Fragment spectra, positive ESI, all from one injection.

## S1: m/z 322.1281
> 40 %: 119.0497 [C8H7O+],208.0613 [C10H10NO4+]
10–40 %: 70.0660 [C4H8N+],276.1235 [C15H18NO4+ (CH2O2 lost)],151.0397 [C8H7O3+],248.1292 [C14H18NO3+ (C2H2O3 lost)],304.1189 [C16H18NO5+ (H2O lost)]
≤ 10 %: 86.0971 [C5H12N+],134.0604 [C8H8NO+],188.1083 [C12H14NO+],228.1028 [C14H14NO2+ (C2H6O4 lost)],304.1552,165.0556 [C9H9O3+],295.0979
Call: C16H20NO6+; most likely C16H19NO6 as [M+H]+. No structure assigned. (p = 0.85). Retention 597 s.

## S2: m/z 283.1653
> 40 %: 238.1446 [C13H20NO3+ (CH3NO lost)],283.1658 [C14H23N2O4+ precursor],220.1342 [C13H18NO2+ (CH5NO2 lost)]
10–40 %: 211.1083 [C10H15N2O3+ (C4H8O lost)],139.0869 [C7H11N2O+],266.1397 [C14H20NO4+ (NH3 lost)],157.1426,192.1388 [C12H18NO+ (C2H5NO3 lost)],138.0917 [C8H12NO+],151.0871 [C8H11N2O+],158.1453,156.1389 [C9H18NO+],193.0980 [C10H13N2O2+ (C4H10O2 lost)],72.0817 [C4H10N+]
Call: The ion is C14H23N2O4+. (p = 0.93). Retention 597 s.

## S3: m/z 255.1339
> 40 %: 177.1030 [C10H13N2O+ (C2H6O3 lost)],237.1240 [C12H17N2O3+ (H2O lost)],195.1135 [C10H15N2O2+ (C2H4O2 lost)]
10–40 %: 135.0919 [C8H11N2+],165.1029 [C9H13N2O+ (C3H6O3 lost)],227.0705,213.1241 [C10H17N2O3+ (C2H2O lost)],149.1078 [C9H13N2+]
≤ 10 %: 228.1030,159.0927 [C10H11N2+ (C2H8O4 lost)],147.0920 [C9H11N2+],214.0862,182.0968,171.0822
Call: C12H19N2O4+; most likely C12H18N2O4 as [M+H]+. No structure assigned. (p = 0.96). Retention 596 s.

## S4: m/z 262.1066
> 40 %: 94.0295 [C5H4NO+],202.0869 [C12H12NO2+ (C2H4O2 lost)],151.0759 [C9H11O2+],244.0976 [C14H14NO3+ (H2O lost)]
10–40 %: 262.1074 [C14H16NO4+ precursor],216.1027 [C13H14NO2+ (CH2O2 lost)],135.0446 [C8H7O2+],120.0814 [C8H10N+],70.0660 [C4H8N+],121.0849,184.0764 [C12H10NO+ (C2H6O3 lost)],226.0870 [C14H12NO2+ (2 H2O lost)],176.0712 [C10H10NO2+ (C4H6O2 lost)]
≤ 10 %: 86.0972
Call: Best ion formula, uncertain: C14H16NO4+. This ion alone may not settle the call. (p = 0.62). Retention 599 s.

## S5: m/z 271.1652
> 40 %: 225.1607 [C12H21N2O2+ (CH2O2 lost)],197.1655 [C11H21N2O+ (C2H2O3 lost)]
10–40 %: 86.0973 [C5H12N+]
≤ 10 %: 84.0816 [C5H10N+],211.0762,151.0871 [C8H11N2O+],226.1636,193.0979,165.0676,72.0817,183.0807,239.0704
Call: The ion is C13H23N2O4+. Likely class: Carboxylic acids and derivatives. (p = 1.00). Retention 599 s.

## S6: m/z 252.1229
> 40 %: 109.0291 [C6H5O2+],165.1029,211.1451,234.1131 [C13H16NO3+ (H2O lost)],86.0974 [C5H12N+],252.1243 [C13H18NO4+ precursor],81.0343 [C5H5O+],164.0713 [C9H10NO2+ (C4H8O2 lost)]
10–40 %: 229.0610,206.1160,147.0921,225.1613,207.1140,197.1652
Call: The ion is C13H18NO4+. (p = 0.96). Retention 600 s.

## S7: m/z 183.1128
> 40 %: 183.1132 [C9H15N2O2+ precursor],165.1027 [C9H13N2O+ (H2O lost)]
10–40 %: 135.0922 [C8H11N2+ (CH4O2 lost)]
≤ 10 %: 123.0922 [C7H11N2+ (C2H4O2 lost)],139.0870 [C7H11N2O+ (C2H4O lost)]
Call: The ion is C9H15N2O2+. (p = 0.99). Retention 601 s.

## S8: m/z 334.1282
> 40 %: 256.0975 [C15H14NO3+ (C2H6O3 lost)],214.0871 [C13H12NO2+],228.1028 [C14H14NO2+],150.0555 [C8H8NO2+],178.0871 [C10H12NO2+]
10–40 %: 158.0608 [C10H8NO+],288.1248 [C16H18NO4+ (CH2O2 lost)],97.0292 [C5H5O2+],289.0973,204.0816 [C15H10N+],186.0920 [C12H12NO+],246.0794,316.2281,174.0557 [C10H8NO2+]
Call: C17H20NO6+; most likely C17H19NO6 as [M+H]+. No structure assigned. (p = 0.85). Retention 598 s.

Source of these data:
Source given for the study: cereal vinegar sediment (food)
Instrument: Q Exactive HF-X
Method: positive mode, HSS T3, Q Exactive HF-X
Extract: 80% methanol
Material: cereal vinegar sediment
Dataset: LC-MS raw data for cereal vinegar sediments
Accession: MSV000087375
